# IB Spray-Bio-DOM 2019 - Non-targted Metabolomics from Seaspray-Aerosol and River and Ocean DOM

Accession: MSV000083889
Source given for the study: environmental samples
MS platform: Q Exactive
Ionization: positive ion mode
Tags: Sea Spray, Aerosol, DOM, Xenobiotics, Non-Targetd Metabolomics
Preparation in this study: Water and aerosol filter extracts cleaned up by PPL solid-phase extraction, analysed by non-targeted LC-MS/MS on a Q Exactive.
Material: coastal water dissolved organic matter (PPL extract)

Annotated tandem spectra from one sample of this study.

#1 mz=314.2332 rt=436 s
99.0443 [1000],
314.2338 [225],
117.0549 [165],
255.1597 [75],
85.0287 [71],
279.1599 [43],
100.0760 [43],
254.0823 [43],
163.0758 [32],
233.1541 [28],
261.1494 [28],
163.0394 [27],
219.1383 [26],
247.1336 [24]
Ion formula C17H32NO4+; adduct and structure open.
Annotated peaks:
314.2338 C17H32NO4+ precursor
255.1597 C14H23O4+ (C3H9N lost)
117.0549 C5H9O3+
100.0760 C5H10NO+
99.0443 C5H7O2+
85.0287 C4H5O2+

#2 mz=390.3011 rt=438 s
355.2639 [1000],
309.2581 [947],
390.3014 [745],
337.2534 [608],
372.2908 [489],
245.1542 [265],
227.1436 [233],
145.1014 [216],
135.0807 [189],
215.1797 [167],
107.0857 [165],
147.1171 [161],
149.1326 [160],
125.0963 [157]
Ion formula C24H40NO3+; adduct and structure open. Likely class: Steroids and steroid derivatives.
Annotated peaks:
390.3014 C24H40NO3+ precursor
372.2908 C24H38NO2+ (H2O lost)
355.2639 C24H35O2+ (H2O + NH3 lost)
337.2534 C24H33O+ (2 H2O + NH3 lost)
309.2581 C23H33+ (CH7NO3 lost)
245.1542 C16H21O2+
215.1797 C16H23+
149.1326 C11H17+
147.1171 C11H15+
145.1014 C11H13+
135.0807 C9H11O+
125.0963 C8H13O+
107.0857 C8H11+

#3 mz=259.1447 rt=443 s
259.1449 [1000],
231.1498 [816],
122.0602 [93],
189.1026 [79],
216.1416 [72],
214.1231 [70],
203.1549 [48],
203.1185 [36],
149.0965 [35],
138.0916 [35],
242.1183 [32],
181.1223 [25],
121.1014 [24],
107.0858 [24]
Ion formula C15H19N2O2+; adduct and structure open.
Annotated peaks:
259.1449 C15H19N2O2+ precursor
231.1498 C14H19N2O+ (CO lost)
214.1231 C14H16NO+ (CH3NO lost)
203.1549 C13H19N2+ (C2O2 lost)
203.1185 C12H15N2O+ (C3H4O lost)
189.1026 C11H13N2O+ (C4H6O lost)
149.0965 C10H13O+
138.0916 C8H12NO+
122.0602 C7H8NO+

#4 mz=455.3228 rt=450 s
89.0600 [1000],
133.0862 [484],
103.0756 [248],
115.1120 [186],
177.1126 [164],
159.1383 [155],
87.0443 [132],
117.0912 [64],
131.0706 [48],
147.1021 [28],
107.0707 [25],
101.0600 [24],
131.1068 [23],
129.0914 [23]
Ion formula C22H47O9+; adduct and structure open. Likely class: Organooxygen compounds.
Annotated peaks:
177.1126 C8H17O4+
159.1383 C9H19O2+
133.0862 C6H13O3+
131.0706 C6H11O3+
117.0912 C6H13O2+
115.1120 C7H15O+
103.0756 C5H11O2+
89.0600 C4H9O2+
87.0443 C4H7O2+

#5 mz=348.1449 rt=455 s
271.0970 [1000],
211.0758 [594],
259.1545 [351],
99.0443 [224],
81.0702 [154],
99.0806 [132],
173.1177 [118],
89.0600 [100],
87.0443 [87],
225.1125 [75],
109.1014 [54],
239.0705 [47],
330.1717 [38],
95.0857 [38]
C18H22NO6+; most likely C18H18O6 as [M+NH4]+. No structure assigned.
Annotated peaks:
271.0970 C16H15O4+ (C2H7NO2 lost)
239.0705 C15H11O3+
225.1125 C12H17O4+
211.0758 C14H11O2+
173.1177 C9H17O3+
109.1014 C8H13+
99.0806 C6H11O+
99.0443 C5H7O2+
89.0600 C4H9O2+
87.0443 C4H7O2+
81.0702 C6H9+

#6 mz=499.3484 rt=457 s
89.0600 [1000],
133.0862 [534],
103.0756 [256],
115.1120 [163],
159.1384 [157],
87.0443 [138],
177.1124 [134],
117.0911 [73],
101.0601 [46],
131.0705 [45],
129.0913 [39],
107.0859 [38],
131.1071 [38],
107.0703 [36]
Ion formula C24H51O10+; adduct and structure open. Likely class: Organooxygen compounds.
Annotated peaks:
177.1124 C8H17O4+
159.1384 C9H19O2+
133.0862 C6H13O3+
131.0705 C6H11O3+
117.0911 C6H13O2+
115.1120 C7H15O+
103.0756 C5H11O2+
101.0601 C5H9O2+
89.0600 C4H9O2+
87.0443 C4H7O2+

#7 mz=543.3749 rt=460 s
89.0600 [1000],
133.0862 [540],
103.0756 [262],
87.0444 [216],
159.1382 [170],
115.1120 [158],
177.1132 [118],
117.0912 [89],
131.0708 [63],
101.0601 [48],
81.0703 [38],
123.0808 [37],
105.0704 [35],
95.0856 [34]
Ion formula C26H55O11+; adduct and structure open. Likely class: Organooxygen compounds.
Annotated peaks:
177.1132 C8H17O4+
159.1382 C9H19O2+
133.0862 C6H13O3+
131.0708 C6H11O3+
117.0912 C6H13O2+
115.1120 C7H15O+
103.0756 C5H11O2+
101.0601 C5H9O2+
89.0600 C4H9O2+
87.0444 C4H7O2+

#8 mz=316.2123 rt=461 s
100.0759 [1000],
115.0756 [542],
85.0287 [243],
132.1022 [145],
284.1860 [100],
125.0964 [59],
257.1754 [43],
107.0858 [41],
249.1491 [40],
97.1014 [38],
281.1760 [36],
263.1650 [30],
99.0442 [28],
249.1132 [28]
Ion formula C16H30NO5+; adduct and structure open.
Annotated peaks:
284.1860 C15H26NO4+ (CH4O lost)
257.1754 C14H25O4+ (C2H5NO lost)
249.1491 C15H21O3+ (CH9NO2 lost)
132.1022 C6H14NO2+
125.0964 C8H13O+
115.0756 C6H11O2+
107.0858 C8H11+
100.0759 C5H10NO+
85.0287 C4H5O2+

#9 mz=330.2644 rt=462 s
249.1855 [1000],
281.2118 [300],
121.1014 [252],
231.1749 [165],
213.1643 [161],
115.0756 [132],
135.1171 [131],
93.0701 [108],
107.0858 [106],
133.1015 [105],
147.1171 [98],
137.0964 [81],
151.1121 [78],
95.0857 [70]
Unassigned.

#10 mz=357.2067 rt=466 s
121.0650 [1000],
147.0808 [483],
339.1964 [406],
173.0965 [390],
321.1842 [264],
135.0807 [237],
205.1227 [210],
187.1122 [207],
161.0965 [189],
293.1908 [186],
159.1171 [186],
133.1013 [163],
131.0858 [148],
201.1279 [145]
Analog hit: 17alpha-Ethinylestradiol-3-methylether | C#CC1(O)CCC2C3CCc4cc(OC)ccc4C3CCC21C | [M+H]+ | delta +46.0055 | +CH2O2. That gives C22H28O4 ([M+H]+). The link is tentative.
Annotated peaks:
339.1964 C22H27O3+ (H2O lost)
293.1908 C21H25O+ (CH2O2 + H2O lost)
205.1227 C13H17O2+
187.1122 C13H15O+
173.0965 C12H13O+
161.0965 C11H13O+
159.1171 C12H15+
147.0808 C10H11O+
135.0807 C9H11O+
133.1013 C10H13+
131.0858 C10H11+
121.0650 C8H9O+

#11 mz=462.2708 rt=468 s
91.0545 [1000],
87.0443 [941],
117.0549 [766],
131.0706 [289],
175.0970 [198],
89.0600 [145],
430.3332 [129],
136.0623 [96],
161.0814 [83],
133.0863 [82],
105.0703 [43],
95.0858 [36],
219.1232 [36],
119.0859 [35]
C22H40NO9+; most likely C22H36O9 as [M+NH4]+. No structure assigned.
Ranked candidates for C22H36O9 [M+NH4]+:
19% O=C(CCOCCOCCOCCOCCOCCOCCO)OCc1ccccc1
18% O=C(O)CCOCCOCCOCCOCCOCCOCCOCc1ccccc1
15% COC(=O)COCCOCCOCCOCCOCCOCCOCc1ccccc1
48% something else
Annotated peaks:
175.0970 C8H15O4+
161.0814 C7H13O4+
133.0863 C6H13O3+
131.0706 C6H11O3+
117.0549 C5H9O3+
105.0703 C8H9+
91.0545 C7H7+
89.0600 C4H9O2+
87.0443 C4H7O2+

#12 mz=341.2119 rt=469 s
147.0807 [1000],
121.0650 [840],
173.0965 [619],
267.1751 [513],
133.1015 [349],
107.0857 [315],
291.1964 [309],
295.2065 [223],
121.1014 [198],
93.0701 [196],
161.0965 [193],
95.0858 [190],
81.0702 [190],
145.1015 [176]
Ion formula C22H29O3+; adduct and structure open. Likely class: Steroids and steroid derivatives.
Annotated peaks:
295.2065 C21H27O+ (CH2O2 lost)
291.1964 C18H27O3+ (C4H2 lost)
267.1751 C19H23O+ (C3H6O2 lost)
173.0965 C12H13O+
161.0965 C11H13O+
147.0807 C10H11O+
145.1015 C11H13+
133.1015 C10H13+
121.1014 C9H13+
121.0650 C8H9O+
107.0857 C8H11+
95.0858 C7H11+
93.0701 C7H9+
81.0702 C6H9+

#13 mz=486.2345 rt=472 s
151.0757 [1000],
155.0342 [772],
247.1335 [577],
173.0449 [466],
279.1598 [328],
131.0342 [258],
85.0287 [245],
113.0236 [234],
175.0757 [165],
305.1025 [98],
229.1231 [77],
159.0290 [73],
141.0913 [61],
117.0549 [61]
C23H36NO10+; most likely C23H32O10 as [M+NH4]+. No structure assigned. Likely class: Organooxygen compounds.
Ranked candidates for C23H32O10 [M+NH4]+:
10% COC(=O)CCC1(C)CCc2cc(OC3OC(C(=O)OC)C(O)C(O)C3O)c(C)c(C)c2O1 (in silico)
90% something else
Annotated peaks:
279.1598 C16H23O4+
247.1335 C15H19O3+
229.1231 C15H17O2+
175.0757 C11H11O2+
173.0449 C7H9O5+
159.0290 C6H7O5+
155.0342 C7H7O4+
151.0757 C9H11O2+
141.0913 C8H13O2+
131.0342 C5H7O4+
117.0549 C5H9O3+
113.0236 C5H5O3+
85.0287 C4H5O2+

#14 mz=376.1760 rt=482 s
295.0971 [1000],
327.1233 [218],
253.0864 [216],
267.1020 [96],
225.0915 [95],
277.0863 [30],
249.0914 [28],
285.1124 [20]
C20H26NO6+; most likely C20H22O6 as [M+NH4]+. No structure assigned.
Annotated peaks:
327.1233 C19H19O5+ (CH7NO lost)
295.0971 C18H15O4+ (C2H11NO2 lost)
267.1020 C17H15O3+
225.0915 C15H13O2+

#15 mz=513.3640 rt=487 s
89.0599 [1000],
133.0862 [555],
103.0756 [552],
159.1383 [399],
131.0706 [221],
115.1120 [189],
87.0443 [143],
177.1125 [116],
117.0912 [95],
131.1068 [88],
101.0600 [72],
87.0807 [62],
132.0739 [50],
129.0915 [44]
Ion formula C25H53O10+; adduct and structure open. Likely class: Organooxygen compounds.
Annotated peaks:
177.1125 C8H17O4+
159.1383 C9H19O2+
133.0862 C6H13O3+
131.1068 C7H15O2+
131.0706 C6H11O3+
129.0915 C7H13O2+
117.0912 C6H13O2+
115.1120 C7H15O+
103.0756 C5H11O2+
101.0600 C5H9O2+
89.0599 C4H9O2+
87.0807 C5H11O+
87.0443 C4H7O2+

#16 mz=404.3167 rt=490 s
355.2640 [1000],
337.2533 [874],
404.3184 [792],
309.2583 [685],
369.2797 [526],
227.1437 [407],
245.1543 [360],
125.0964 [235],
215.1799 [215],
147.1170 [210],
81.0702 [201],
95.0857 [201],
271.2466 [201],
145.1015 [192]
Ion formula C25H42NO3+; adduct and structure open. Likely class: Steroids and steroid derivatives.
Annotated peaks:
404.3184 C25H42NO3+ precursor
369.2797 C25H37O2+ (H2O + NH3 lost)
355.2640 C24H35O2+ (CH7NO lost)
337.2533 C24H33O+ (CH9NO2 lost)
309.2583 C23H33+ (C2H9NO3 lost)
245.1543 C16H21O2+
215.1799 C16H23+
147.1170 C11H15+
145.1015 C11H13+
125.0964 C8H13O+
95.0857 C7H11+
81.0702 C6H9+

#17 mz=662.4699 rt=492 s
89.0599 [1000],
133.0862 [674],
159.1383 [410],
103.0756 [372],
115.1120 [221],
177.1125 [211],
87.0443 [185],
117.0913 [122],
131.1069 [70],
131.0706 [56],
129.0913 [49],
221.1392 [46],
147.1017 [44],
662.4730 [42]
C31H68NO13+; most likely C31H64O13 as [M+NH4]+. No structure assigned. Likely class: Organooxygen compounds.
Annotated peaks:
662.4730 C31H68NO13+ precursor
221.1392 C10H21O5+
177.1125 C8H17O4+
159.1383 C9H19O2+
147.1017 C7H15O3+
133.0862 C6H13O3+
131.1069 C7H15O2+
131.0706 C6H11O3+
129.0913 C7H13O2+
117.0913 C6H13O2+
115.1120 C7H15O+
103.0756 C5H11O2+
89.0599 C4H9O2+
87.0443 C4H7O2+

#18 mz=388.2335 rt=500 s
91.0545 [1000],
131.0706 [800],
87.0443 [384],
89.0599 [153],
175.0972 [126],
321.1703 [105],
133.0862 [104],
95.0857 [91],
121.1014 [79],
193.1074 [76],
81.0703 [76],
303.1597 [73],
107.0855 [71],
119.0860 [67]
C19H34NO7+; most likely C19H30O7 as [M+NH4]+. No structure assigned. Likely class: Benzene and substituted derivatives.
Ranked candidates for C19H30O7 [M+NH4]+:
37% COC(=O)CCOCCOCCOCCOCCOCc1ccccc1
3% O=C(O)CCCOCCOCCOCCOCCOCc1ccccc1 (in silico)
60% something else
Annotated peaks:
321.1703 C18H25O5+ (CH9NO2 lost)
303.1597 C18H23O4+ (CH11NO3 lost)
193.1074 C8H17O5+
175.0972 C8H15O4+
133.0862 C6H13O3+
131.0706 C6H11O3+
121.1014 C9H13+
119.0860 C9H11+
107.0855 C8H11+
95.0857 C7H11+
91.0545 C7H7+
89.0599 C4H9O2+
87.0443 C4H7O2+
81.0703 C6H9+

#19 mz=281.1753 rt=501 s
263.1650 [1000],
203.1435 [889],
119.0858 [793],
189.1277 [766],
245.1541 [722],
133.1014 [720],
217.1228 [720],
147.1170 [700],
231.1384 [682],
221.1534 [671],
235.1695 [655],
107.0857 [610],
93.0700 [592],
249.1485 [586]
No annotation.

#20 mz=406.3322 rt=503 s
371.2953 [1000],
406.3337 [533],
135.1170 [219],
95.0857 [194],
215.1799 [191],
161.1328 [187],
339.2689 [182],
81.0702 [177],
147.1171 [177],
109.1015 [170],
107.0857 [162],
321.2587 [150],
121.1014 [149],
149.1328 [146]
Ion formula C25H44NO3+; adduct and structure open. Likely class: Steroids and steroid derivatives.
Annotated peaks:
406.3337 C25H44NO3+ precursor
371.2953 C25H39O2+ (H2O + NH3 lost)
339.2689 C24H35O+ (CH9NO2 lost)
321.2587 C24H33+ (CH11NO3 lost)
215.1799 C16H23+
161.1328 C12H17+
149.1328 C11H17+
147.1171 C11H15+
135.1170 C10H15+
121.1014 C9H13+
109.1015 C8H13+
107.0857 C8H11+
95.0857 C7H11+
81.0702 C6H9+

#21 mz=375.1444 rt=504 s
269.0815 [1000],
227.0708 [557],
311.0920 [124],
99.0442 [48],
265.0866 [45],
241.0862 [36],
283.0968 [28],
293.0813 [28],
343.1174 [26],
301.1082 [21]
Ion formula probably C20H23O7+.
Annotated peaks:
311.0920 C18H15O5+ (C2H8O2 lost)
269.0815 C16H13O4+
265.0866 C17H13O3+
227.0708 C14H11O3+
99.0442 C5H7O2+

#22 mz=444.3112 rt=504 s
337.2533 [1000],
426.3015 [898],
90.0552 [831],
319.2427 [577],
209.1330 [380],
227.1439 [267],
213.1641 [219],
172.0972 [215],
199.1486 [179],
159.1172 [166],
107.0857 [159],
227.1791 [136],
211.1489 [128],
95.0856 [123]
[M+H-2H2O]+ of C27H45NO6: Ala-CA, CC(NC(=O)CCC(C)C1CCC2C3C(O)CC4CC(O)CCC4(C)C3CC(O)C12C)C(=O)O, or an isomer much like it. Likely class: Steroids and steroid derivatives.
Ranked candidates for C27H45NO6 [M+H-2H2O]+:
46% Ala-CA, CC(NC(=O)CCC(C)C1CCC2C3C(O)CC4CC(O)CCC4(C)C3CC(O)C12C)C(=O)O
16% Cholylsarcosine, CC(CCC(=O)N(C)CC(=O)O)C1CCC2C3C(O)CC4CC(O)CCC4(C)C3CC(O)C12C
38% something else
Annotated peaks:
426.3015 C27H40NO3+ (H2O lost)
337.2533 C24H33O+
319.2427 C24H31+
227.1791 C17H23+
227.1439 C16H19O+
213.1641 C16H21+
211.1489 C16H19+
209.1330 C16H17+
199.1486 C15H19+
172.0972 C8H14NO3+
159.1172 C12H15+
107.0857 C8H11+
95.0856 C7H11+
90.0552 C3H8NO2+

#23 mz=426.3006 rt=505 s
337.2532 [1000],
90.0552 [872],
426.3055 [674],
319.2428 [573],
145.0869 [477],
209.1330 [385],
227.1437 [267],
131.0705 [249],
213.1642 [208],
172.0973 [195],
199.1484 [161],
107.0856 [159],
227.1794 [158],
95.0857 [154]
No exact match. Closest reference: Ala-DCA, CC(NC(=O)CCC(C)C1CCC2C3CCC4CC(O)CCC4(C)C3CC(O)C12C)C(=O)O ([M+H-2H2O]+ 428.3159), shifted by -2.0157 (-H2). Ion formula C27H40NO3+. The formula is firmer than the structure. Possibly an in-source product of 22.
Annotated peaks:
426.3055 C27H40NO3+ precursor
337.2532 C24H33O+ (C3H7NO2 lost)
319.2428 C24H31+
227.1794 C17H23+
227.1437 C16H19O+
213.1642 C16H21+
209.1330 C16H17+
199.1484 C15H19+
172.0973 C8H14NO3+
107.0856 C8H11+
95.0857 C7H11+
90.0552 C3H8NO2+

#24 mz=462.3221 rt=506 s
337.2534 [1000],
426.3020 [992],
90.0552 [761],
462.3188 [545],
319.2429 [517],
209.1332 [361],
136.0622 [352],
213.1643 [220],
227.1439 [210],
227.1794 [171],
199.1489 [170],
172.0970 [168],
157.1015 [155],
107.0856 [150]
Unknown.

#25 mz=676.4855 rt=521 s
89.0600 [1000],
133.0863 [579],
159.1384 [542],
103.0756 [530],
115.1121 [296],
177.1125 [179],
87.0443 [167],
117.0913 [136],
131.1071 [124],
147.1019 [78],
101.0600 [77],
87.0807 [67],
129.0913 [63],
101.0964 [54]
C32H70NO13+; most likely C32H66O13 as [M+NH4]+. No structure assigned. Likely class: Organooxygen compounds.
Annotated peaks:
177.1125 C8H17O4+
159.1384 C9H19O2+
147.1019 C7H15O3+
133.0863 C6H13O3+
131.1071 C7H15O2+
129.0913 C7H13O2+
117.0913 C6H13O2+
115.1121 C7H15O+
103.0756 C5H11O2+
101.0964 C6H13O+
101.0600 C5H9O2+
89.0600 C4H9O2+
87.0807 C5H11O+
87.0443 C4H7O2+

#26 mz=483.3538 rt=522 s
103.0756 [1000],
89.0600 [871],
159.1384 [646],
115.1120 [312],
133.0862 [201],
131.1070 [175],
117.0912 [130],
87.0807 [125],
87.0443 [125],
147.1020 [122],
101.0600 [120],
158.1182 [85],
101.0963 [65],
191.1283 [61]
Ion formula C24H51O9+; adduct and structure open. Likely class: Organooxygen compounds.
Annotated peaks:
191.1283 C9H19O4+
159.1384 C9H19O2+
147.1020 C7H15O3+
133.0862 C6H13O3+
131.1070 C7H15O2+
117.0912 C6H13O2+
115.1120 C7H15O+
103.0756 C5H11O2+
101.0963 C6H13O+
101.0600 C5H9O2+
89.0600 C4H9O2+
87.0807 C5H11O+
87.0443 C4H7O2+

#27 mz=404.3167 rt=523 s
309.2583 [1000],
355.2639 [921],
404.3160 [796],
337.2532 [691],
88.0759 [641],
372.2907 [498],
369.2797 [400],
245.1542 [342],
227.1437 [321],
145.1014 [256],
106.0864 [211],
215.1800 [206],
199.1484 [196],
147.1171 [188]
Ion formula C25H42NO3+; adduct and structure open. Likely class: Steroids and steroid derivatives.
Annotated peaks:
404.3160 C25H42NO3+ precursor
372.2907 C24H38NO2+ (CH4O lost)
369.2797 C25H37O2+ (H2O + NH3 lost)
355.2639 C24H35O2+ (CH7NO lost)
337.2532 C24H33O+ (CH9NO2 lost)
309.2583 C23H33+ (C2H9NO3 lost)
245.1542 C16H21O2+
215.1800 C16H23+
199.1484 C15H19+
147.1171 C11H15+
145.1014 C11H13+
106.0864 C4H12NO2+
88.0759 C4H10NO+

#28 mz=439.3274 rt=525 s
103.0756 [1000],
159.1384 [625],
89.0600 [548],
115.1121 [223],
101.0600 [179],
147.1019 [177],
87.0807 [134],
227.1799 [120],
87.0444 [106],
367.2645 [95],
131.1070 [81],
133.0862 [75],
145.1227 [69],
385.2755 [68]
C22H47O8+; most likely C22H46O8 as [M+H]+. No structure assigned. Likely class: Organooxygen compounds.
Ranked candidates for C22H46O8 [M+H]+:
10% CCCCOCCOCCOCCOCCOCCOCCOCCOCCCC
90% something else
Annotated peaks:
227.1799 C17H23+
159.1384 C9H19O2+
147.1019 C7H15O3+
145.1227 C8H17O2+
133.0862 C6H13O3+
131.1070 C7H15O2+
115.1121 C7H15O+
103.0756 C5H11O2+
101.0600 C5H9O2+
89.0600 C4H9O2+
87.0807 C5H11O+
87.0444 C4H7O2+

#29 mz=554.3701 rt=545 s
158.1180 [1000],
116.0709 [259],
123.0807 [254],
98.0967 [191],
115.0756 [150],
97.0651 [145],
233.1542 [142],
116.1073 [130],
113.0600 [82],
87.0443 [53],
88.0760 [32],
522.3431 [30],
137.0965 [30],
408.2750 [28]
C30H52NO8+; most likely C30H51NO8 as [M+H]+. No structure assigned. Likely class: Organooxygen compounds.
Ranked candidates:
25% CCC1OC(=O)C(C)=CC(C)C(OC2OC(C)CC(N(C)C)C2O)C(C)(OC)CC(C)C(=O)C(C)=CC1(C)O as [M+H]+
6% CCC1OC(=O)C(C)C(O)C(C)C(OC2OC(C)CC(N(C)C)C2O)C(C)(OC)CC(C)C(=O)C(C)=CC1(C)O as [M+H-H2O]+
6% CCC1OC(=O)C(C)C(O)C(C)C(OC2OC(C)CC(N(C)C)C2O)C(C)(OC)CC(C)=C2OC1(C)C=C2C as [M+H]+
3% CCC1OC(=O)C(C)C(=O)C(C)C(OC2OC(C)CC(N(C)C)C2O)C(C)(OC)CC(C)C(=O)C(C)=CC1C as [M+H]+ (in silico)
60% something else
Annotated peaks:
233.1542 C15H21O2+
158.1180 C8H16NO2+
123.0807 C8H11O+
116.1073 C6H14NO+
116.0709 C5H10NO2+
115.0756 C6H11O2+
113.0600 C6H9O2+
98.0967 C6H12N+
97.0651 C6H9O+
87.0443 C4H7O2+

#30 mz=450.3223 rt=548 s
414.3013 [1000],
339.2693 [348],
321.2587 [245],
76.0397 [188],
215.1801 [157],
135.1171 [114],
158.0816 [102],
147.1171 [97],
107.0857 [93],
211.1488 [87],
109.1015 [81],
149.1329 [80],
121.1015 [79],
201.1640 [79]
[M+H]+ of C26H43NO5: Glycoursodeoxycholic acid, CC(CCC(=O)NCC(=O)O)C1CCC2C3C(O)CC4CC(O)CCC4(C)C3CCC12C, or an isomer much like it. Likely class: Steroids and steroid derivatives.
Ranked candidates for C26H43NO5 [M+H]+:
30% glycodeoxycholic acid, CC(CCC(=O)NCC(=O)O)C1CCC2C3CCC4CC(O)CCC4(C)C3CC(O)C12C
11% Glycoursodeoxycholic acid, CC(CCC(=O)NCC(=O)O)C1CCC2C3C(O)CC4CC(O)CCC4(C)C3CCC12C
59% something else
Annotated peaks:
414.3013 C26H40NO3+ (2 H2O lost)
339.2693 C24H35O+
321.2587 C24H33+
215.1801 C16H23+
211.1488 C16H19+
201.1640 C15H21+
158.0816 C7H12NO3+
149.1329 C11H17+
147.1171 C11H15+
135.1171 C10H15+
121.1015 C9H13+
109.1015 C8H13+
107.0857 C8H11+
76.0397 C2H6NO2+

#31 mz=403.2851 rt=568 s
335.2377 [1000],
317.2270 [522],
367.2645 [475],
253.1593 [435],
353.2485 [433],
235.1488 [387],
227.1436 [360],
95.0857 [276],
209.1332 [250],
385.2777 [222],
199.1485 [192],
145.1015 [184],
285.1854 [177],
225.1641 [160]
Ion formula C25H39O4+; adduct and structure open. Likely class: Steroids and steroid derivatives.
Annotated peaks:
367.2645 C25H35O2+ (2 H2O lost)
353.2485 C24H33O2+ (CH6O2 lost)
335.2377 C24H31O+ (CH8O3 lost)
317.2270 C24H29+ (CH10O4 lost)
285.1854 C19H25O2+
227.1436 C16H19O+
225.1641 C17H21+
209.1332 C16H17+
199.1485 C15H19+
145.1015 C11H13+
95.0857 C7H11+

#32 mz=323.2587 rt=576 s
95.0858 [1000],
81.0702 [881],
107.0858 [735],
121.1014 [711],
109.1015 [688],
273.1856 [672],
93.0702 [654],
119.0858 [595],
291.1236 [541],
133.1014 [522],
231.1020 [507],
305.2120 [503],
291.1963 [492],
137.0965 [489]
Ion formula C20H35O3+; adduct and structure open.
Annotated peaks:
137.0965 C9H13O+
133.1014 C10H13+
121.1014 C9H13+
119.0858 C9H11+
109.1015 C8H13+
107.0858 C8H11+
95.0858 C7H11+
93.0702 C7H9+
81.0702 C6H9+

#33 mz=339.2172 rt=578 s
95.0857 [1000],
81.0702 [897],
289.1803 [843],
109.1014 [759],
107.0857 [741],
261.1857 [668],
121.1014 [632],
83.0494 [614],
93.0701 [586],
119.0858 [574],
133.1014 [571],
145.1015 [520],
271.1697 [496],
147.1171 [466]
Ion formula C19H31O5+; adduct and structure open.
Annotated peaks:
289.1803 C18H25O3+ (CH6O2 lost)
271.1697 C18H23O2+ (CH8O3 lost)
261.1857 C17H25O2+ (C2H6O3 lost)
147.1171 C11H15+
145.1015 C11H13+
133.1014 C10H13+
121.1014 C9H13+
119.0858 C9H11+
109.1014 C8H13+
107.0857 C8H11+
95.0857 C7H11+
93.0701 C7H9+
83.0494 C5H7O+
81.0702 C6H9+
